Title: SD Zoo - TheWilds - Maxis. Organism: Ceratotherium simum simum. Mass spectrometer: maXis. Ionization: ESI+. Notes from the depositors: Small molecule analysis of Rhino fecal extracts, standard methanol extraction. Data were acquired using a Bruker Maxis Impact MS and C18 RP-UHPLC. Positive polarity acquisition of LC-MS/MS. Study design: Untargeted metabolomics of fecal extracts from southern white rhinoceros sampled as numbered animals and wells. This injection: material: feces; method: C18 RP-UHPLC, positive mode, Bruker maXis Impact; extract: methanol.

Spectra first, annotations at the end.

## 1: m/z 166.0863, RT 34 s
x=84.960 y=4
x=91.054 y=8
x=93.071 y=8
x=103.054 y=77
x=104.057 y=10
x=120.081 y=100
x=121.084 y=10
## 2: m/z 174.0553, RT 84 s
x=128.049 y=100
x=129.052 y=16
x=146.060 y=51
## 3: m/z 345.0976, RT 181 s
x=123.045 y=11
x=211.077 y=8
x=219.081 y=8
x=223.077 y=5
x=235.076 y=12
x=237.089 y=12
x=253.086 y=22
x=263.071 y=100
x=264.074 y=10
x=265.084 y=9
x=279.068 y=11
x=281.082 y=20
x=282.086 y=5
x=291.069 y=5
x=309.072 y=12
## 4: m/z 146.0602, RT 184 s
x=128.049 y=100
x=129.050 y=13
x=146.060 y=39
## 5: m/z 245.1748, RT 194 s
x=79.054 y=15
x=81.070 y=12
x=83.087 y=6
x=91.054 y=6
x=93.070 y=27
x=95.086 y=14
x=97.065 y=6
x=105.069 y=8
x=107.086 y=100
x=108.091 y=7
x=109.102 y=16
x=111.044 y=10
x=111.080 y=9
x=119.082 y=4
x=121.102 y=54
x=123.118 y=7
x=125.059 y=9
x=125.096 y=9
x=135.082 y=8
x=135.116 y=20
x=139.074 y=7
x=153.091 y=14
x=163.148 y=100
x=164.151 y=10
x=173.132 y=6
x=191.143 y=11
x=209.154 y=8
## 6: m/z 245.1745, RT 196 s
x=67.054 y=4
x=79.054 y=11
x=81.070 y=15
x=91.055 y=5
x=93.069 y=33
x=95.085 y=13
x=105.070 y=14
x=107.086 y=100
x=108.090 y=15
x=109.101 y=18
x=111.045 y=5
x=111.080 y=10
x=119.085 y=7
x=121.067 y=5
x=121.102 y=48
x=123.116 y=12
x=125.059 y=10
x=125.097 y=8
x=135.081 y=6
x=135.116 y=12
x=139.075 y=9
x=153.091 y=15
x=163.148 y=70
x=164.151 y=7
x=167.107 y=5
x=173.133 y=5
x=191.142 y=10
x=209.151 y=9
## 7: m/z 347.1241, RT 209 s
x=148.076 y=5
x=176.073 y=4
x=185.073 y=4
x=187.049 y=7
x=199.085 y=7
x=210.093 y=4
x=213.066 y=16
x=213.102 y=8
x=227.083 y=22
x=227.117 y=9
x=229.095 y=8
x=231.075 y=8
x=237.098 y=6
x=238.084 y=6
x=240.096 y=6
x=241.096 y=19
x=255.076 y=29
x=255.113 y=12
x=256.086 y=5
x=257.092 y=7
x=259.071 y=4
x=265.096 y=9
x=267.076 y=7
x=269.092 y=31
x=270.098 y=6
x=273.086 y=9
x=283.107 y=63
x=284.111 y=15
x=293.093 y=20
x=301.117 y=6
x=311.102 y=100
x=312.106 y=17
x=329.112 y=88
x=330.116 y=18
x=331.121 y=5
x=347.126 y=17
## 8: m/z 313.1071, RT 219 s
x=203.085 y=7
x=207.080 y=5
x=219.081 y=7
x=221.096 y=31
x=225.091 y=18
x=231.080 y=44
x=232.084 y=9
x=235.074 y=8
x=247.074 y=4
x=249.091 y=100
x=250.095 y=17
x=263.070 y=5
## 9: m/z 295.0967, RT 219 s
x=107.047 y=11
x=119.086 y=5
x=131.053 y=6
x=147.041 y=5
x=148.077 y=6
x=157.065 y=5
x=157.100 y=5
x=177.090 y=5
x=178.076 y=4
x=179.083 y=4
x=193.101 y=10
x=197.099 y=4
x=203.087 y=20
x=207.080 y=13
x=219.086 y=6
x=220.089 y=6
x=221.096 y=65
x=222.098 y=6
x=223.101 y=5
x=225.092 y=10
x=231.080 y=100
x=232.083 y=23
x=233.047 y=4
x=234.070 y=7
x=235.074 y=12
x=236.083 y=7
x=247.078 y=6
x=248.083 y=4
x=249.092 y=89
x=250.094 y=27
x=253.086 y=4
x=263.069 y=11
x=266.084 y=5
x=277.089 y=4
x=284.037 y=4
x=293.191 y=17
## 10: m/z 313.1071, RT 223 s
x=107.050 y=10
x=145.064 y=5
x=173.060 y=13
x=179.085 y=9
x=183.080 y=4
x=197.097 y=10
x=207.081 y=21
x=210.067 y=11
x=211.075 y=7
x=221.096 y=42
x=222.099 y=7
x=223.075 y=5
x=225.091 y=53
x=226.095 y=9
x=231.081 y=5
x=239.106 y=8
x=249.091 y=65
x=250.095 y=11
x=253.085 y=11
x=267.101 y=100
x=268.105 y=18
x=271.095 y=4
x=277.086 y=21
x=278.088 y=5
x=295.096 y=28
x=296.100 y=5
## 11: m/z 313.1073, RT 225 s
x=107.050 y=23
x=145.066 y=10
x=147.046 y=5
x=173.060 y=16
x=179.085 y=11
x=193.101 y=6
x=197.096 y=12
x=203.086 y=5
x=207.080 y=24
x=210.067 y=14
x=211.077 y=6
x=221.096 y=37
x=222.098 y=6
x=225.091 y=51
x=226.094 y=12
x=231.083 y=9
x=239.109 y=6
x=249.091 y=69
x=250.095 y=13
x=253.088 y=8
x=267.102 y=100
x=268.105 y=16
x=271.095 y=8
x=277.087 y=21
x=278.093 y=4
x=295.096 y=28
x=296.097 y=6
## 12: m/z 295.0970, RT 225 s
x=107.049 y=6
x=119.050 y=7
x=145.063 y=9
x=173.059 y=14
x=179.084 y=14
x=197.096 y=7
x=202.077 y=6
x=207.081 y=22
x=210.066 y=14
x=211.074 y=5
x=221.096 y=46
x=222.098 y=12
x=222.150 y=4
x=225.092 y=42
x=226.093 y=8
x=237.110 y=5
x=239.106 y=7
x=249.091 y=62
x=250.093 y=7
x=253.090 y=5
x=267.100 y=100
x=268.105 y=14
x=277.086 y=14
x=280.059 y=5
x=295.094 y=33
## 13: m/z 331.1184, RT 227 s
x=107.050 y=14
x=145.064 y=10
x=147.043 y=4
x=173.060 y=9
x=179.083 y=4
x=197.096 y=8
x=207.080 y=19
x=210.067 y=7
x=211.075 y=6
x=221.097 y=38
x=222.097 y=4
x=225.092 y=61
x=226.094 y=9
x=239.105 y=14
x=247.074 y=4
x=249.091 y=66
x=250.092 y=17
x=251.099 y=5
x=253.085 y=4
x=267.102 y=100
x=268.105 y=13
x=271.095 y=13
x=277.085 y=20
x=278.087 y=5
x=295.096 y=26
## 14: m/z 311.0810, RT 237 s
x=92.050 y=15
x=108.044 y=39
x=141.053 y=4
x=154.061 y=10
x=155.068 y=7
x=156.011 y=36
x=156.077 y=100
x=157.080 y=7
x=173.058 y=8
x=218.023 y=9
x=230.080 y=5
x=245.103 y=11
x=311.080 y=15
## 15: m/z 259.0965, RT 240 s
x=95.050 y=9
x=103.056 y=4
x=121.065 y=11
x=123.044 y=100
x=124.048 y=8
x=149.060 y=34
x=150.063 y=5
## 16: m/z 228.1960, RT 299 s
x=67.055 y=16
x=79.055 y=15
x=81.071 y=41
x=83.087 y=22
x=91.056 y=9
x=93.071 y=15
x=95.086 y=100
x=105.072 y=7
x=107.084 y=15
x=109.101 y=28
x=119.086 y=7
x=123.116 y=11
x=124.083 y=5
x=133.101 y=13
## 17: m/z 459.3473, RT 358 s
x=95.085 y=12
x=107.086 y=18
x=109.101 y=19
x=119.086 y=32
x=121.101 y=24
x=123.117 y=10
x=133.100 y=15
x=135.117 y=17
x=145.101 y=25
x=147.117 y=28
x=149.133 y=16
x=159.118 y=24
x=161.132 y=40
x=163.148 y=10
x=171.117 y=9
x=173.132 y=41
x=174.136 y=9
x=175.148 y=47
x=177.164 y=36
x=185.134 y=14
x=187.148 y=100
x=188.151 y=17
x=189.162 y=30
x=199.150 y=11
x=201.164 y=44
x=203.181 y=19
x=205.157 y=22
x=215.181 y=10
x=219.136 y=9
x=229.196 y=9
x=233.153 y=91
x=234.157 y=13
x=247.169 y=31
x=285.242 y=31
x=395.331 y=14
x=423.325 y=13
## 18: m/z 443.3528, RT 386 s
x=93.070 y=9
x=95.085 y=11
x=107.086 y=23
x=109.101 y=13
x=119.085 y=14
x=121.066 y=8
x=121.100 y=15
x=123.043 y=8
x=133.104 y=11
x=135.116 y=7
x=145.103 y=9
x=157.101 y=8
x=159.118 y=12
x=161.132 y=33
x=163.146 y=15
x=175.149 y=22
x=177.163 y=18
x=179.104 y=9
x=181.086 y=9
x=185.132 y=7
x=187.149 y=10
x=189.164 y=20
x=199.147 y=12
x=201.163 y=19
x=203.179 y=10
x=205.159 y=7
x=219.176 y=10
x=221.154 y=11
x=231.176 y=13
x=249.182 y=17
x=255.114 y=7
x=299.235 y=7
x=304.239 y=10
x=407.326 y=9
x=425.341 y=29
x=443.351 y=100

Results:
1 (166.0863): C9H11NO2, seen as [M+H]+. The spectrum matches Phenylalanine, NC(Cc1ccccc1)C(=O)O (MSI level 2). Class: Organic acids and derivatives / Carboxylic acids and derivatives.
Peak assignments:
- 91.054 = C7H7+ benzyl/tropylium
- 93.071 = C7H9+ (piece *Cc1ccccc1)
- 103.054 = C8H7+ (loss of CH5NO2)
- 120.081 = C8H10N+ phenylalanine immonium
2 (174.0553): Ion formula C10H8NO2+; adduct and structure open. Class: Indoles and derivatives. (p = 1.00).
Chance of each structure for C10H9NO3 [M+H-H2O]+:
- 0.30 (2-oxo-2,3-dihydro-1H-indol-3-yl)acetic acid, O=C(O)CC1C(O)=Nc2ccccc21
- 0.70 something else
Peak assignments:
- 128.049 = C9H6N+ (loss of CH2O2)
- 146.060 = C9H8NO+ (loss of CO)
3 (345.0976): Ion formula C18H17O7+; adduct and structure open. This ion alone may not settle the call.
Peak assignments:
- 219.081 = C16H11O+
- 235.076 = C16H11O2+
- 253.086 = C16H13O3+ (loss of C2H4O4)
- 263.071 = C17H11O3+ (loss of CH6O4)
- 265.084 = C17H13O3+ (loss of CH4O4)
- 281.082 = C17H13O4+ (loss of CH2O2 + H2O)
4 (146.0602): Ion formula C9H8NO+; adduct and structure open. Class: Isoquinolines and derivatives. (p = 1.00).
Peak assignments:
- 128.049 = C9H6N+ (loss of H2O)
- 146.060 = precursor
5 (245.1748): Likely formula C13H24O4 ([M+H]+, ion C13H25O4+). Class: Prenol lipids.
Peak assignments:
- 79.054 = C6H7+
- 81.070 = C6H9+
- 91.054 = C7H7+
- 93.070 = C7H9+
- 95.086 = C7H11+
- 97.065 = C6H9O+
- 105.069 = C8H9+
- 107.086 = C8H11+
- 109.102 = C8H13+
- 111.044 = C6H7O2+
- 111.080 = C7H11O+
- 121.102 = C9H13+
- 123.118 = C9H15+
- 125.059 = C7H9O2+
- 125.096 = C8H13O+
- 135.116 = C10H15+
- 163.148 = C12H19+ (loss of CH6O4)
- 173.132 = C13H17+ (loss of H8O4)
- 191.143 = C13H19O+ (loss of 3 H2O)
- 209.154 = C13H21O2+ (loss of 2 H2O)
6 (245.1745): Likely formula C13H24O4 ([M+H]+, ion C13H25O4+). Class: Prenol lipids.
Peak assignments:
- 67.054 = C5H7+
- 79.054 = C6H7+
- 81.070 = C6H9+
- 91.055 = C7H7+
- 93.069 = C7H9+
- 95.085 = C7H11+
- 105.070 = C8H9+
- 107.086 = C8H11+
- 109.101 = C8H13+
- 111.045 = C6H7O2+
- 111.080 = C7H11O+
- 119.085 = C9H11+
- 121.102 = C9H13+
- 123.116 = C9H15+
- 125.059 = C7H9O2+
- 125.097 = C8H13O+
- 135.116 = C10H15+
- 163.148 = C12H19+ (loss of CH6O4)
- 167.107 = C10H15O2+ (loss of C3H10O2)
7 (347.1241): Likely formula C17H18N2O6 ([M+H]+, ion C17H19N2O6+). (p = 0.86).
Chance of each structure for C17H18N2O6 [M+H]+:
- 0.20 O=Cc1cc(CCC(=O)O)c(Cc2[nH]c(C=O)cc2CCC(=O)O)[nH]1
- 0.80 something else
Peak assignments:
- 148.076 = C9H10NO+
- 213.066 = C12H9N2O2+
- 213.102 = C13H13N2O+
- 227.117 = C14H15N2O+
- 231.075 = C12H11N2O3+
- 241.096 = C14H13N2O2+
- 255.076 = C14H11N2O3+ (loss of C3H8O3)
- 255.113 = C15H15N2O2+ (loss of C2H4O4)
- 257.092 = C14H13N2O3+ (loss of C3H6O3)
- 259.071 = C13H11N2O4+ (loss of C4H8O2)
- 265.096 = C16H13N2O2+ (loss of CH6O4)
- 267.076 = C15H11N2O3+ (loss of C2H8O3)
- 269.092 = C15H13N2O3+ (loss of C2H6O3)
- 273.086 = C14H13N2O4+ (loss of C3H6O2)
- 283.107 = C16H15N2O3+ (loss of CH2O2 + H2O)
- 293.093 = C17H13N2O3+ (loss of 3 H2O)
- 301.117 = C16H17N2O4+ (loss of CH2O2)
- 311.102 = C17H15N2O4+ (loss of 2 H2O)
- 329.112 = C17H17N2O5+ (loss of H2O)
- 347.126 = precursor
8 (313.1071): Likely formula C18H16O5 ([M+H]+, ion C18H17O5+). (p = 0.97).
Peak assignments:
- 203.085 = C16H11+
- 207.080 = C15H11O+
- 219.081 = C16H11O+ (loss of C2H6O4)
- 221.096 = C16H13O+ (loss of C2H4O4)
- 225.091 = C15H13O2+ (loss of C3H4O3)
- 231.080 = C17H11O+ (loss of CH6O4)
- 235.074 = C16H11O2+ (loss of C2H6O3)
- 247.074 = C17H11O2+ (loss of CH6O3)
- 249.091 = C17H13O2+ (loss of CH2O2 + H2O)
- 263.070 = C17H11O3+ (loss of CH6O2)
9 (295.0967): Ion formula C18H15O4+; adduct and structure open. (p = 1.00).
Peak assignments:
- 157.065 = C11H9O+
- 193.101 = C15H13+
- 207.080 = C15H11O+ (loss of C3H4O3)
- 221.096 = C16H13O+ (loss of C2H2O3)
- 225.092 = C15H13O2+ (loss of C3H2O2)
- 231.080 = C17H11O+ (loss of CH2O2 + H2O)
- 235.074 = C16H11O2+ (loss of C2H4O2)
- 249.092 = C17H13O2+ (loss of CH2O2)
- 253.086 = C16H13O3+ (loss of C2H2O)
- 263.069 = C17H11O3+ (loss of CH4O)
10 (313.1071): Ion formula C18H17O5+; adduct and structure open.
Peak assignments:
- 107.050 = C7H7O+
- 145.064 = C10H9O+
- 173.060 = C11H9O2+
- 179.085 = C14H11+
- 183.080 = C13H11O+
- 197.097 = C14H13O+
- 207.081 = C15H11O+
- 210.067 = C14H10O2+•
- 211.075 = C14H11O2+
- 221.096 = C16H13O+ (loss of C2H4O4)
- 223.075 = C15H11O2+ (loss of C3H6O3)
- 225.091 = C15H13O2+ (loss of C3H4O3)
- 231.081 = C17H11O+ (loss of CH6O4)
- 239.106 = C16H15O2+ (loss of C2H2O3)
- 249.091 = C17H13O2+ (loss of CH2O2 + H2O)
- 253.085 = C16H13O3+ (loss of C2H4O2)
- 267.101 = C17H15O3+ (loss of CH2O2)
- 271.095 = C16H15O4+ (loss of C2H2O)
- 277.086 = C18H13O3+ (loss of 2 H2O)
- 295.096 = C18H15O4+ (loss of H2O)
11 (313.1073): Ion formula C18H17O5+; adduct and structure open. (p = 1.00).
Peak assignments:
- 107.050 = C7H7O+
- 173.060 = C11H9O2+
- 179.085 = C14H11+
- 193.101 = C15H13+
- 197.096 = C14H13O+
- 207.080 = C15H11O+
- 210.067 = C14H10O2+•
- 221.096 = C16H13O+ (loss of C2H4O4)
- 225.091 = C15H13O2+ (loss of C3H4O3)
- 249.091 = C17H13O2+ (loss of CH2O2 + H2O)
- 267.102 = C17H15O3+ (loss of CH2O2)
- 271.095 = C16H15O4+ (loss of C2H2O)
- 277.087 = C18H13O3+ (loss of 2 H2O)
- 295.096 = C18H15O4+ (loss of H2O)
12 (295.0970): Ion formula C18H15O4+; adduct and structure open.
Peak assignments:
- 107.049 = C7H7O+
- 119.050 = C8H7O+
- 173.059 = C11H9O2+
- 179.084 = C14H11+
- 197.096 = C14H13O+ (loss of C4H2O3)
- 207.081 = C15H11O+ (loss of C3H4O3)
- 210.066 = C14H10O2+•
- 211.074 = C14H11O2+ (loss of C4H4O2)
- 221.096 = C16H13O+ (loss of C2H2O3)
- 225.092 = C15H13O2+ (loss of C3H2O2)
- 239.106 = C16H15O2+ (loss of C2O2)
- 249.091 = C17H13O2+ (loss of CH2O2)
- 267.100 = C17H15O3+ (loss of CO)
- 277.086 = C18H13O3+ (loss of H2O)
- 295.094 = precursor
13 (331.1184): Likely formula C18H18O6 ([M+H]+, ion C18H19O6+). (p = 0.99).
Peak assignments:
- 145.064 = C10H9O+
- 147.043 = C9H7O2+
- 173.060 = C11H9O2+
- 197.096 = C14H13O+
- 207.080 = C15H11O+
- 211.075 = C14H11O2+
- 221.097 = C16H13O+
- 239.105 = C16H15O2+ (loss of C2H4O4)
- 247.074 = C17H11O2+ (loss of CH8O4)
- 249.091 = C17H13O2+ (loss of CH6O4)
- 253.085 = C16H13O3+ (loss of C2H6O3)
- 267.102 = C17H15O3+ (loss of CH2O2 + H2O)
- 271.095 = C16H15O4+ (loss of C2H4O2)
- 277.085 = C18H13O3+ (loss of 3 H2O)
- 295.096 = C18H15O4+ (loss of 2 H2O)
14 (311.0810): Ion formula C12H15N4O4S+; adduct and structure open. Class: Benzene and substituted derivatives. (p = 1.00).
Peak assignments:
- 92.050 = C6H6N+
- 108.044 = C6H6NO+
- 154.061 = C6H8N3O2+
- 156.011 = C6H6NO2S+
- 156.077 = C6H10N3O2+
- 218.023 = C6H8N3O4S+ (loss of C6H7N)
- 245.103 = C12H13N4O2+ (loss of H2O2S)
- 311.080 = precursor
15 (259.0965): Likely formula C15H14O4 ([M+H]+, ion C15H15O4+).
Chance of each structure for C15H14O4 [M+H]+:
- 0.35 Demethylvestitol, Oc1ccc(C2COc3cc(O)ccc3C2)c(O)c1
- 0.03 3'-Hydroxyequol, Oc1ccc2c(c1)OCC(c1ccc(O)c(O)c1)C2
- 0.62 something else
Peak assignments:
- 95.050 = C6H7O+
- 121.065 = C8H9O+
- 149.060 = C9H9O2+
16 (228.1960): Ion formula C13H26NO2+; adduct and structure open.
Peak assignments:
- 67.055 = C5H7+
- 79.055 = C6H7+
- 95.086 = C7H11+
- 109.101 = C8H13+
- 119.086 = C9H11+
- 123.116 = C9H15+
- 133.101 = C10H13+ (loss of C3H13NO2)
17 (459.3473): Likely formula C29H46O4 ([M+H]+, ion C29H47O4+). Class: Prenol lipids.
Peak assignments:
- 95.085 = C7H11+
- 107.086 = C8H11+
- 109.101 = C8H13+
- 119.086 = C9H11+
- 121.101 = C9H13+
- 123.117 = C9H15+
- 133.100 = C10H13+
- 135.117 = C10H15+
- 145.101 = C11H13+
- 147.117 = C11H15+
- 149.133 = C11H17+
- 161.132 = C12H17+
- 163.148 = C12H19+
- 171.117 = C13H15+
- 173.132 = C13H17+
- 175.148 = C13H19+
- 177.164 = C13H21+
- 187.148 = C14H19+
- 201.164 = C15H21+
- 229.196 = C17H25+
- 233.153 = C15H21O2+
- 247.169 = C16H23O2+
- 285.242 = C17H33O3+
- 395.331 = C28H43O+ (loss of CH2O2 + H2O)
- 423.325 = C29H43O2+ (loss of 2 H2O)
18 (443.3528): Ion formula C29H47O3+; adduct and structure open. (p = 0.99).
Chance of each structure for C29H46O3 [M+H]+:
- 0.07 CC1(C)CCC2C(=O)CC3(C)C(=CCC4C5(C)CCC(O)C(C)(CO)C5CCC43C)C2C1 (in silico)
- 0.04 CC(=O)C1CCC2(CO)CCC3(C)C(CCC4C5(C)CCC(=O)C(C)(C)C5CCC43C)C12
- 0.89 something else
Peak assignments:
- 93.070 = C7H9+
- 95.085 = C7H11+
- 107.086 = C8H11+
- 109.101 = C8H13+
- 119.085 = C9H11+
- 121.100 = C9H13+
- 135.116 = C10H15+
- 157.101 = C12H13+
- 159.118 = C12H15+
- 161.132 = C12H17+
- 175.149 = C13H19+
- 181.086 = C10H13O3+
- 185.132 = C14H17+
- 189.164 = C14H21+
- 199.147 = C15H19+
- 201.163 = C15H21+
- 203.179 = C15H23+
- 205.159 = C14H21O+
- 221.154 = C14H21O2+
- 299.235 = C21H31O+
- 304.239 = C20H32O2+•
- 425.341 = C29H45O2+ (loss of H2O)
- 443.351 = precursor
